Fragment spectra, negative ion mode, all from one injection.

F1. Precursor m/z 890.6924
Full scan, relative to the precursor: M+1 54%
S 25-100% | 438.394 [C27H52NO3-]	119.035 [C4H7O4-]	101.024 [C4H5O3-]
M 5-25% | 682.632	113.024 [C5H5O3-]	844.683	179.056 [C6H11O6-]	383.352 [C24H47O3-]	116.929
W 0-5% | 161.045 [C6H9O5-]	131.035	143.035	437.381	337.347	149.045
Assignment: Ion formula C49H96NO12-; adduct and structure open. (p = 0.99). Retention time: 377 s. Energy setting: 30.

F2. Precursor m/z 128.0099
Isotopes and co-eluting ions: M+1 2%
S 25-100% | 128.010 [C3H2N3O3- precursor]	41.998 [CNO-]
M 5-25% | 84.939	85.004 [C2HN2O2-]
W 0-5% | 85.029
Assignment: Ion formula C3H2N3O3-; adduct and structure open. (p = 1.00). Retention time: 383 s. Energy setting: 30.

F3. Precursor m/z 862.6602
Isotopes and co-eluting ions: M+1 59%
S 25-100% | 410.363 [C25H48NO3-]	119.035 [C4H7O4-]	101.024 [C4H5O3-]
M 5-25% | 113.024 [C5H5O3-]	654.603 [C40H80NO5-]	816.653 [C46H90NO10-]	179.056 [C6H11O6-]	355.320 [C22H43O3-]	116.928	411.368	309.317
W 0-5% | 100.933	161.045	636.595	131.035
Assignment: Ion formula C47H92NO12-; adduct and structure open. (p = 0.98). Retention time: 383 s. Energy setting: 30.

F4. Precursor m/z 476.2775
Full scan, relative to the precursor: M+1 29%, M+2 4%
S 25-100% | 476.277 [C23H43NO7P- precursor]
M 5-25% | 152.996 [C3H6O5P-]	171.006 [C3H8O6P-]	402.240 [C20H37NO5P-]	78.959 [O3P-]
W 0-5% | 52.921	283.264 [C18H35O2-]	52.917	198.120	61.988	119.084
Assignment: Ion formula C23H43NO7P-; adduct and structure open. Likely class: Glycerophospholipids. (p = 0.99). Retention time: 377 s. Energy setting: 30.

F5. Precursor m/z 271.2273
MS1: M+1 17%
S 25-100% | 59.014 [C2H3O2-]	271.227 [C16H31O3- precursor]
Assignment: Ion formula C16H31O3-; adduct and structure open. Likely class: Fatty Acyls. (p = 1.00). Retention time: 378 s. Energy setting: 30.

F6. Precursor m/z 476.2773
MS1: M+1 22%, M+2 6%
S 25-100% | 476.277 [C23H43NO7P- precursor]
M 5-25% | 152.996 [C3H6O5P-]	171.006 [C3H8O6P-]	402.240 [C20H37NO5P-]	78.959 [O3P-]
W 0-5% | 52.921	283.264 [C18H35O2-]	408.286
Assignment: Ion formula C23H43NO7P-; adduct and structure open. Likely class: Glycerophospholipids. (p = 0.91). Retention time: 373 s. Energy setting: 30.

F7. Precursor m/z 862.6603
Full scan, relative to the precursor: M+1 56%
S 25-100% | 410.363 [C25H48NO3-]	119.035 [C4H7O4-]	101.024 [C4H5O3-]
M 5-25% | 654.601 [C40H80NO5-]	113.024 [C5H5O3-]	454.304	453.300 [C29H41O4-]	816.656 [C46H90NO10-]	116.928	179.056 [C6H11O6-]	355.321 [C22H43O3-]	411.366
W 0-5% | 455.314	309.316 [C21H41O-]	636.593 [C40H78NO4-]	143.035 [C6H7O4-]	161.046	100.934	149.045	380.350
Assignment: Ion formula C47H92NO12-; adduct and structure open. (p = 0.98). Retention time: 370 s. Energy setting: 30.

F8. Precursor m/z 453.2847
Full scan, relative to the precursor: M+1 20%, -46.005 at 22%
S 25-100% | 407.279 [C24H39O5-]
Assignment: Ion formula C25H41O7-; adduct and structure open. Likely class: Steroids and steroid derivatives. (p = 0.99). Retention time: 381 s. Energy setting: 30.

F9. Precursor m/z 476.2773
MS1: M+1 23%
S 25-100% | 476.277 [C23H43NO7P- precursor]
M 5-25% | 152.996 [C3H6O5P-]	171.006 [C3H8O6P-]	402.241 [C20H37NO5P-]	78.959 [O3P-]
W 0-5% | 52.921	283.264 [C18H35O2-]	408.283	101.024	414.344	413.342
Assignment: Ion formula C23H43NO7P-; adduct and structure open. Likely class: Glycerophospholipids. (p = 0.91). Retention time: 381 s. Energy setting: 30.

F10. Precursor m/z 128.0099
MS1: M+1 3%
S 25-100% | 128.010 [C3H2N3O3- precursor]	41.998 [CNO-]
M 5-25% | 84.939	85.004 [C2HN2O2-]
W 0-5% | 85.029
Assignment: Ion formula C3H2N3O3-; adduct and structure open. (p = 1.00). Retention time: 371 s. Energy setting: 30.

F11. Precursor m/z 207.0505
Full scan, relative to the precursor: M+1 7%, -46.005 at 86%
S 25-100% | 161.046 [C6H9O5-]	127.870	73.029 [C3H5O2-]
M 5-25% | 125.873	162.839	163.847	59.014 [C2H3O2-]	191.822	90.025
Assignment: Ion formula C7H11O7-; adduct and structure open. (p = 0.99). Retention time: 373 s. Energy setting: 30.

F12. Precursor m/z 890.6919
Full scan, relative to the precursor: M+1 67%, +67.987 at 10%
S 25-100% | 438.394 [C27H52NO3-]	119.035 [C4H7O4-]	101.024 [C4H5O3-]
M 5-25% | 682.636 [C42H84NO5-]	113.024 [C5H5O3-]	844.686 [C48H94NO10-]	383.351	179.056 [C6H11O6-]	116.928	437.383	439.399	436.379 [C27H50NO3-]	161.046 [C6H9O5-]
W 0-5% | 337.348 [C23H45O-]	465.305	149.045	131.034	143.035	664.620
Assignment: Ion formula C49H96NO12-; adduct and structure open. (p = 0.99). Retention time: 382 s. Energy setting: 30.

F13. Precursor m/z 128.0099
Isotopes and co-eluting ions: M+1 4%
S 25-100% | 128.010 [C3H2N3O3- precursor]	41.998 [CNO-]
M 5-25% | 84.939	85.004 [C2HN2O2-]
W 0-5% | 85.029
Assignment: Ion formula C3H2N3O3-; adduct and structure open. (p = 1.00). Retention time: 375 s. Energy setting: 30.

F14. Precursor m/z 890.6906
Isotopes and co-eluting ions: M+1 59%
S 25-100% | 438.394 [C27H52NO3-]	119.035 [C4H7O4-]	101.024 [C4H5O3-]
M 5-25% | 113.024 [C5H5O3-]	682.635 [C42H84NO5-]	844.688 [C48H94NO10-]	383.350	179.055 [C6H11O6-]	116.928
W 0-5% | 161.045 [C6H9O5-]	664.620	337.347 [C23H45O-]	143.035 [C6H7O4-]	439.397	131.035
Assignment: Ion formula C49H96NO12-; adduct and structure open. (p = 0.99). Retention time: 376 s. Energy setting: 30.

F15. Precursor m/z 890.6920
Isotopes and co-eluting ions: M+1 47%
S 25-100% | 438.394 [C27H52NO3-]	119.035 [C4H7O4-]	101.024 [C4H5O3-]
M 5-25% | 682.634 [C42H84NO5-]	113.024 [C5H5O3-]	844.689	383.351	179.056 [C6H11O6-]	116.929	337.348 [C23H45O-]
W 0-5% | 439.396	143.035 [C6H7O4-]	664.616	161.046	438.471	149.045	437.380
Assignment: Ion formula C49H96NO12-; adduct and structure open. (p = 0.99). Retention time: 372 s. Energy setting: 30.

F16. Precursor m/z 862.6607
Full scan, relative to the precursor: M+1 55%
S 25-100% | 410.363 [C25H48NO3-]	119.035 [C4H7O4-]	101.024 [C4H5O3-]
M 5-25% | 654.603 [C40H80NO5-]	113.024 [C5H5O3-]	816.655 [C46H90NO10-]	355.321 [C22H43O3-]	179.056 [C6H11O6-]	116.928	411.364	143.035 [C6H7O4-]
W 0-5% | 100.934	309.317	144.923	161.045	149.046
Assignment: Ion formula C47H92NO12-; adduct and structure open. (p = 0.98). Retention time: 374 s. Energy setting: 30.

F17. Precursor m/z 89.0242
S 25-100% | 89.024 [C3H5O3- precursor]
M 5-25% | 43.019 [C2H3O-]	59.014 [C2H3O2-]
W 0-5% | 71.014 [C3H3O2-]	41.003 [C2HO-]	87.009
Assignment: Ion formula C3H5O3-; adduct and structure open. (p = 1.00). Retention time: 368 s. Energy setting: 30.

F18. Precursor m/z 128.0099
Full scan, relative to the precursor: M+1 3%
S 25-100% | 128.010 [C3H2N3O3- precursor]	41.998 [CNO-]	84.939
M 5-25% | 85.004 [C2HN2O2-]
W 0-5% | 85.030
Assignment: Ion formula C3H2N3O3-; adduct and structure open. (p = 1.00). Retention time: 379 s. Energy setting: 30.

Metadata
Sample origin: Mus musculus
MS platform: Thermo Orbitrap Exploris 120
Preparation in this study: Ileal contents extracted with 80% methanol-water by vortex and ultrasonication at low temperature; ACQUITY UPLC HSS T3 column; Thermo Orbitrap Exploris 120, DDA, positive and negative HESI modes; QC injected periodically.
Sample metadata: dose: 24 mg/kg; time: 8 weeks; extract: 80% methanol-water; strain: C57BL/6J; treatment: sodium fluoride (gavage); material: ileal contents
Project: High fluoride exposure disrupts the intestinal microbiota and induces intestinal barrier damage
